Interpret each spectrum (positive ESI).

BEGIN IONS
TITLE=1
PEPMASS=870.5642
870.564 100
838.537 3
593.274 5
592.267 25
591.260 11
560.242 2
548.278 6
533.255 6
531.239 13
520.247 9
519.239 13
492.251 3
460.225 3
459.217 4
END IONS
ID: No confident match or formula. RT 8.3 min.

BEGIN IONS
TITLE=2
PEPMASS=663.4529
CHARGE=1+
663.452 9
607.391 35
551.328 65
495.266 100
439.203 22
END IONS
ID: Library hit: Tris(2,4-di-tert-butylphenyl)phosphate; C42H63O4P; [M+H]+; C(C)(C)(C)c1cc(C(C)(C)C)ccc1OP(=O)(Oc1ccc(C(C)(C)C)cc1C(C)(C)C)Oc1ccc(C(C)(C)C)cc1C(C)(C)C. Belongs to Organic acids and derivatives > Organic phosphoric acids and derivatives. RT 8.1 min.
Peak assignments: 663.452 C42H64O4P+ (precursor); 607.391 C38H56O4P+ loss of C4H8; 551.328 C34H48O4P+; 495.266 C30H40O4P+; 439.203 C26H32O4P+

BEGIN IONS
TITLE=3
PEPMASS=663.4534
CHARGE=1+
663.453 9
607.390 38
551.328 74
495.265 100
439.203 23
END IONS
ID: Tris(2,4-di-tert-butylphenyl)phosphate, C42H63O4P, [M+H]+, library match (level 2). SMILES CC(C)(C)c1ccc(OP(=O)(Oc2ccc(C(C)(C)C)cc2C(C)(C)C)Oc2ccc(C(C)(C)C)cc2C(C)(C)C)c(C(C)(C)C)c1. RT 8.4 min.
Peak assignments: 663.453 C42H64O4P+ (precursor); 607.390 C38H56O4P+ loss of C4H8; 551.328 C34H48O4P+; 495.265 C30H40O4P+; 439.203 C26H32O4P+

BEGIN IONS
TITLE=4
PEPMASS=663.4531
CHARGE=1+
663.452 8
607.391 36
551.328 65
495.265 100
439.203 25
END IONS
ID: Putatively Tris(2,4-di-tert-butylphenyl)phosphate (C42H63O4P, [M+H]+): CC(C)(C)c1ccc(OP(=O)(Oc2ccc(C(C)(C)C)cc2C(C)(C)C)Oc2ccc(C(C)(C)C)cc2C(C)(C)C)c(C(C)(C)C)c1. RT 8.2 min.
Peak assignments: 663.452 C42H64O4P+ (precursor); 607.391 C38H56O4P+ loss of C4H8; 551.328 C34H48O4P+; 495.265 C30H40O4P+; 439.203 C26H32O4P+

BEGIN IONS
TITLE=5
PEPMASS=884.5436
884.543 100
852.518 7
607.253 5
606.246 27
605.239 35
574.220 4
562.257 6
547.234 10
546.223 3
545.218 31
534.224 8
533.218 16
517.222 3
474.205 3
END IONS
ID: No confident match or formula. RT 8.4 min.

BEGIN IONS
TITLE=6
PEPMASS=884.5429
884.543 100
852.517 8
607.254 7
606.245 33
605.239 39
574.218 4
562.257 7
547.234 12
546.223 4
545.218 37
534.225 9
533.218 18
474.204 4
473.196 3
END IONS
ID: Not annotated. RT 8.1 min.

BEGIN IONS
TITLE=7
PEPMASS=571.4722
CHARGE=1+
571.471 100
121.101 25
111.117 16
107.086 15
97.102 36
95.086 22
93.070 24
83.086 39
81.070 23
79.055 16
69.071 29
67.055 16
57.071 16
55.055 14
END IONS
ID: Composition C37H63O4+; not identified further. Likely class: Glycerolipids. RT 8.5 min.
Peak assignments: 571.471 C37H63O4+ (precursor); 121.101 C9H13+; 111.117 C8H15+; 107.086 C8H11+; 97.102 C7H13+; 95.086 C7H11+; 93.070 C7H9+; 83.086 C6H11+; 81.070 C6H9+; 79.055 C6H7+; 69.071 C5H9+; 67.055 C5H7+; 57.071 C4H9+; 55.055 C4H7+

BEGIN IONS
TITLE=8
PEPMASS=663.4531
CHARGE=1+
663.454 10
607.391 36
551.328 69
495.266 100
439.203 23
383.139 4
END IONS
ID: Level 2: Tris(2,4-di-tert-butylphenyl)phosphate | C42H63O4P | [M+H]+ | CC(C)(C)c1ccc(OP(=O)(Oc2ccc(C(C)(C)C)cc2C(C)(C)C)Oc2ccc(C(C)(C)C)cc2C(C)(C)C)c(C(C)(C)C)c1. Class: Organic phosphoric acids and derivatives. RT 8.4 min.
Peak assignments: 663.454 C42H64O4P+ (precursor); 607.391 C38H56O4P+ loss of C4H8; 551.328 C34H48O4P+; 495.266 C30H40O4P+; 439.203 C26H32O4P+; 383.139 C22H24O4P+

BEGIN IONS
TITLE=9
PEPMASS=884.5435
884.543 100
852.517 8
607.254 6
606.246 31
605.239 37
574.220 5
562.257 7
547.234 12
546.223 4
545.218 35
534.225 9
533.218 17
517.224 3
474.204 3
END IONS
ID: No annotation. RT 8.2 min.

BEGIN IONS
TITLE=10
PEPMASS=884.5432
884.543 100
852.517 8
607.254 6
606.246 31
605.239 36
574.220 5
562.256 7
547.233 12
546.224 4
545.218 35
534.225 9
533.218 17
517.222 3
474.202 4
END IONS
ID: No confident match or formula. RT 8.3 min.

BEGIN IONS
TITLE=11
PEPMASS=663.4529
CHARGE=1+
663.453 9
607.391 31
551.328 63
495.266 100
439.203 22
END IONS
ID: Neutral formula C42H63O4P ([M+H]+); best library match Tris(2,4-di-tert-butylphenyl)phosphate, SMILES CC(C)(C)c1ccc(OP(=O)(Oc2ccc(C(C)(C)C)cc2C(C)(C)C)Oc2ccc(C(C)(C)C)cc2C(C)(C)C)c(C(C)(C)C)c1. RT 8.3 min.
Peak assignments: 663.453 C42H64O4P+ (precursor); 607.391 C38H56O4P+ loss of C4H8; 551.328 C34H48O4P+; 495.266 C30H40O4P+; 439.203 C26H32O4P+

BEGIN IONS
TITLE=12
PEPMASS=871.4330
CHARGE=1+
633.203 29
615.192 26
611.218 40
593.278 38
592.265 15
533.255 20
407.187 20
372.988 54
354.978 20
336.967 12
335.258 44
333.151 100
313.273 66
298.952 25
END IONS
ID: No annotation. RT 8.5 min.

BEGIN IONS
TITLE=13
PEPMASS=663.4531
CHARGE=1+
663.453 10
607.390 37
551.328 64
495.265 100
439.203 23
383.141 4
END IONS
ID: Tris(2,4-di-tert-butylphenyl)phosphate, C42H63O4P, [M+H]+, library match (level 2). SMILES C(C)(C)(C)c1ccc(OP(=O)(Oc2ccc(C(C)(C)C)cc2C(C)(C)C)Oc2ccc(C(C)(C)C)cc2C(C)(C)C)c(C(C)(C)C)c1. RT 8.4 min.
Peak assignments: 663.453 C42H64O4P+ (precursor); 607.390 C38H56O4P+ loss of C4H8; 551.328 C34H48O4P+; 495.265 C30H40O4P+; 439.203 C26H32O4P+; 383.141 C22H24O4P+

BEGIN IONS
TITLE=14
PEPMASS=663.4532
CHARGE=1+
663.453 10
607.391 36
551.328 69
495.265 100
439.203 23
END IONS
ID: Tris(2,4-di-tert-butylphenyl)phosphate, C42H63O4P, [M+H]+, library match (level 2). SMILES P(=O)(Oc1ccc(C(C)(C)C)cc1C(C)(C)C)(Oc1ccc(C(C)(C)C)cc1C(C)(C)C)Oc1ccc(C(C)(C)C)cc1C(C)(C)C. RT 8.2 min.
Peak assignments: 663.453 C42H64O4P+ (precursor); 607.391 C38H56O4P+ loss of C4H8; 551.328 C34H48O4P+; 495.265 C30H40O4P+; 439.203 C26H32O4P+

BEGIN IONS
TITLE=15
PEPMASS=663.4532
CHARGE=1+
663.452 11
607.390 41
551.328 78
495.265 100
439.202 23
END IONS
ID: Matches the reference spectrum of Tris(2,4-di-tert-butylphenyl)phosphate. Formula C42H63O4P, ion [M+H]+, structure CC(C)(C)c1ccc(OP(=O)(Oc2ccc(C(C)(C)C)cc2C(C)(C)C)Oc2ccc(C(C)(C)C)cc2C(C)(C)C)c(C(C)(C)C)c1. (Organic acids and derivatives / Organic phosphoric acids and derivatives). RT 8.5 min.
Peak assignments: 663.452 C42H64O4P+ (precursor); 607.390 C38H56O4P+ loss of C4H8; 551.328 C34H48O4P+; 495.265 C30H40O4P+; 439.202 C26H32O4P+

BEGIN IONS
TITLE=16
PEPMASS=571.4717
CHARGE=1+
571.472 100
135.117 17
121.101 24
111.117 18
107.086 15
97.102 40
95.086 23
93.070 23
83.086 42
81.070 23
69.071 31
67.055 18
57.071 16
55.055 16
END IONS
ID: Composition C37H63O4+; not identified further. Likely class: Glycerolipids. RT 8.4 min.
Peak assignments: 571.472 C37H63O4+ (precursor); 135.117 C10H15+; 121.101 C9H13+; 111.117 C8H15+; 107.086 C8H11+; 97.102 C7H13+; 95.086 C7H11+; 93.070 C7H9+; 83.086 C6H11+; 81.070 C6H9+; 69.071 C5H9+; 67.055 C5H7+; 57.071 C4H9+; 55.055 C4H7+

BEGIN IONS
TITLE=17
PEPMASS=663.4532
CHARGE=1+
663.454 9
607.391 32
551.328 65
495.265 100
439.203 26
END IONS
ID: Putatively Tris(2,4-di-tert-butylphenyl)phosphate (C42H63O4P, [M+H]+): CC(C)(C)c1ccc(OP(=O)(Oc2ccc(C(C)(C)C)cc2C(C)(C)C)Oc2ccc(C(C)(C)C)cc2C(C)(C)C)c(C(C)(C)C)c1. RT 8.2 min.
Peak assignments: 663.454 C42H64O4P+ (precursor); 607.391 C38H56O4P+ loss of C4H8; 551.328 C34H48O4P+; 495.265 C30H40O4P+; 439.203 C26H32O4P+

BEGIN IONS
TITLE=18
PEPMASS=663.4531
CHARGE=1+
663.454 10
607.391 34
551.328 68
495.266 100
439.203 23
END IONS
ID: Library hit: Tris(2,4-di-tert-butylphenyl)phosphate; C42H63O4P; [M+H]+; CC(C)(C)c1ccc(OP(=O)(Oc2ccc(C(C)(C)C)cc2C(C)(C)C)Oc2ccc(C(C)(C)C)cc2C(C)(C)C)c(C(C)(C)C)c1. Belongs to Organic acids and derivatives / Organic phosphoric acids and derivatives. RT 8.3 min.
Peak assignments: 663.454 C42H64O4P+ (precursor); 607.391 C38H56O4P+ loss of C4H8; 551.328 C34H48O4P+; 495.266 C30H40O4P+; 439.203 C26H32O4P+

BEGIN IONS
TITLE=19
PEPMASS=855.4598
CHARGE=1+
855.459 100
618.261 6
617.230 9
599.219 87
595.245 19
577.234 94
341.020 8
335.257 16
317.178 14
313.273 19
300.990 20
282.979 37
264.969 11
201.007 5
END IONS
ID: No confident match or formula. RT 8.5 min.

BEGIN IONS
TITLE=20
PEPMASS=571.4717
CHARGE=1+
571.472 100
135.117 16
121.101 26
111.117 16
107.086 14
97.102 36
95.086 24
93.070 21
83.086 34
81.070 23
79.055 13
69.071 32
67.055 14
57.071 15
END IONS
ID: Composition C37H63O4+; not identified further. Likely class: Glycerolipids. RT 8.5 min.
Peak assignments: 571.472 C37H63O4+ (precursor); 135.117 C10H15+; 121.101 C9H13+; 111.117 C8H15+; 107.086 C8H11+; 97.102 C7H13+; 95.086 C7H11+; 93.070 C7H9+; 83.086 C6H11+; 81.070 C6H9+; 79.055 C6H7+; 69.071 C5H9+; 67.055 C5H7+; 57.071 C4H9+

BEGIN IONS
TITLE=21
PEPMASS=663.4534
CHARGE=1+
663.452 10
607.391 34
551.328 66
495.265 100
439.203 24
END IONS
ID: Putatively Tris(2,4-di-tert-butylphenyl)phosphate (C42H63O4P, [M+H]+): C(C)(C)(C)c1cc(C(C)(C)C)ccc1OP(=O)(Oc1ccc(C(C)(C)C)cc1C(C)(C)C)Oc1ccc(C(C)(C)C)cc1C(C)(C)C. RT 8.3 min.
Peak assignments: 663.452 C42H64O4P+ (precursor); 607.391 C38H56O4P+ loss of C4H8; 551.328 C34H48O4P+; 495.265 C30H40O4P+; 439.203 C26H32O4P+

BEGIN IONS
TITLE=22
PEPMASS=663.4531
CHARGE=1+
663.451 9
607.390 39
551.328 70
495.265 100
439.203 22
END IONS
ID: Level 2: Tris(2,4-di-tert-butylphenyl)phosphate | C42H63O4P | [M+H]+ | CC(C)(C)c1ccc(OP(=O)(Oc2ccc(C(C)(C)C)cc2C(C)(C)C)Oc2ccc(C(C)(C)C)cc2C(C)(C)C)c(C(C)(C)C)c1 Stereochemistry is not determined. RT 8.4 min.
Peak assignments: 663.451 C42H64O4P+ (precursor); 607.390 C38H56O4P+ loss of C4H8; 551.328 C34H48O4P+; 495.265 C30H40O4P+; 439.203 C26H32O4P+

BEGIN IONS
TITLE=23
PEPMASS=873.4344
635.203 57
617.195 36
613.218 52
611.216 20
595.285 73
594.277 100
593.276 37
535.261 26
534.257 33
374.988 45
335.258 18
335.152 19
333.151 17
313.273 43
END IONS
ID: Unassigned. RT 8.5 min.

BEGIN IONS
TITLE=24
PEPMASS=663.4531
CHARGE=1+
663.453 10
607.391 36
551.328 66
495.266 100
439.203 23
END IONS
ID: Tris(2,4-di-tert-butylphenyl)phosphate, C42H63O4P, [M+H]+, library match (level 2). SMILES CC(C)(C)c1ccc(OP(=O)(Oc2ccc(C(C)(C)C)cc2C(C)(C)C)Oc2ccc(C(C)(C)C)cc2C(C)(C)C)c(C(C)(C)C)c1. RT 8.3 min.
Peak assignments: 663.453 C42H64O4P+ (precursor); 607.391 C38H56O4P+ loss of C4H8; 551.328 C34H48O4P+; 495.266 C30H40O4P+; 439.203 C26H32O4P+

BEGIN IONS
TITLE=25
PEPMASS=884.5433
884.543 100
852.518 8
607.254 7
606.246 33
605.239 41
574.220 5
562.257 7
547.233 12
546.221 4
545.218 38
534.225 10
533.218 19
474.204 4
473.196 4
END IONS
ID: Unassigned. RT 8.2 min.

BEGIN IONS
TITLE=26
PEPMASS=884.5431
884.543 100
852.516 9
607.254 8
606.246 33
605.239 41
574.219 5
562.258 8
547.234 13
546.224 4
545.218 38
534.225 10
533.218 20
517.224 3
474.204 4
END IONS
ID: Unassigned. RT 8.2 min.

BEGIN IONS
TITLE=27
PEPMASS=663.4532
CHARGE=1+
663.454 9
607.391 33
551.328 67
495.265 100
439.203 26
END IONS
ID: [M+H]+ of Tris(2,4-di-tert-butylphenyl)phosphate (C42H63O4P); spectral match. CC(C)(C)c1ccc(OP(=O)(Oc2ccc(C(C)(C)C)cc2C(C)(C)C)Oc2ccc(C(C)(C)C)cc2C(C)(C)C)c(C(C)(C)C)c1. Class: Organic acids and derivatives / Organic phosphoric acids and derivatives. RT 8.2 min.
Peak assignments: 663.454 C42H64O4P+ (precursor); 607.391 C38H56O4P+ loss of C4H8; 551.328 C34H48O4P+; 495.265 C30H40O4P+; 439.203 C26H32O4P+

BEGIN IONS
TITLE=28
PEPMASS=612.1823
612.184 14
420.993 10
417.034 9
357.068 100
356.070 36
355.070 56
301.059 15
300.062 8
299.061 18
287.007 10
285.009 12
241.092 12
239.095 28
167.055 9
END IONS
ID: No confident match or formula. RT 8.3 min.

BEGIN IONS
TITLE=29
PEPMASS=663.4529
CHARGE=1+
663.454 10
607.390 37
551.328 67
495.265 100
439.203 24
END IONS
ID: Level 2: Tris(2,4-di-tert-butylphenyl)phosphate | C42H63O4P | [M+H]+ | CC(C)(C)c1ccc(OP(=O)(Oc2ccc(C(C)(C)C)cc2C(C)(C)C)Oc2ccc(C(C)(C)C)cc2C(C)(C)C)c(C(C)(C)C)c1. Class: Organic phosphoric acids and derivatives. RT 8.1 min.
Peak assignments: 663.454 C42H64O4P+ (precursor); 607.390 C38H56O4P+ loss of C4H8; 551.328 C34H48O4P+; 495.265 C30H40O4P+; 439.203 C26H32O4P+

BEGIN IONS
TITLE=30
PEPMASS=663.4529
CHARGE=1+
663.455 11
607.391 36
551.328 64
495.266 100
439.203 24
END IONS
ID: Level 2: Tris(2,4-di-tert-butylphenyl)phosphate | C42H63O4P | [M+H]+ | CC(C)(C)c1ccc(OP(=O)(Oc2ccc(C(C)(C)C)cc2C(C)(C)C)Oc2ccc(C(C)(C)C)cc2C(C)(C)C)c(C(C)(C)C)c1. Compound class: Organic phosphoric acids and derivatives. RT 8.3 min.
Peak assignments: 663.455 C42H64O4P+ (precursor); 607.391 C38H56O4P+ loss of C4H8; 551.328 C34H48O4P+; 495.266 C30H40O4P+; 439.203 C26H32O4P+

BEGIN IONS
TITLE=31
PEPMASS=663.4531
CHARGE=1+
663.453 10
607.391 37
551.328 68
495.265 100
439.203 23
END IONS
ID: Neutral formula C42H63O4P ([M+H]+); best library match Tris(2,4-di-tert-butylphenyl)phosphate, SMILES CC(C)(C)c1ccc(OP(=O)(Oc2ccc(C(C)(C)C)cc2C(C)(C)C)Oc2ccc(C(C)(C)C)cc2C(C)(C)C)c(C(C)(C)C)c1. (Organic acids and derivatives > Organic phosphoric acids and derivatives). RT 8.4 min.
Peak assignments: 663.453 C42H64O4P+ (precursor); 607.391 C38H56O4P+ loss of C4H8; 551.328 C34H48O4P+; 495.265 C30H40O4P+; 439.203 C26H32O4P+

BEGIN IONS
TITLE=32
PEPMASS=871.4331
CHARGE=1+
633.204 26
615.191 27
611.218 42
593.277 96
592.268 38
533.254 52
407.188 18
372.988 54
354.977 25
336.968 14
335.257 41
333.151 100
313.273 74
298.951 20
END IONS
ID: No annotation. RT 8.5 min.

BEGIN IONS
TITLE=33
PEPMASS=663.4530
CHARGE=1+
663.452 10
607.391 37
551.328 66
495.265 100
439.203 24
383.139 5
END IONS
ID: Level 2: Tris(2,4-di-tert-butylphenyl)phosphate | C42H63O4P | [M+H]+ | CC(C)(C)c1ccc(OP(=O)(Oc2ccc(C(C)(C)C)cc2C(C)(C)C)Oc2ccc(C(C)(C)C)cc2C(C)(C)C)c(C(C)(C)C)c1. Compound class: Organic acids and derivatives / Organic phosphoric acids and derivatives. RT 8.2 min.
Peak assignments: 663.452 C42H64O4P+ (precursor); 607.391 C38H56O4P+ loss of C4H8; 551.328 C34H48O4P+; 495.265 C30H40O4P+; 439.203 C26H32O4P+

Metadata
Species: Paeonia
MS platform: Orbitrap Fusion
Setting: botanical garden, adult live plants
Material: stem
Project: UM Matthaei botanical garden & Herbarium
Tags: Plant peptides
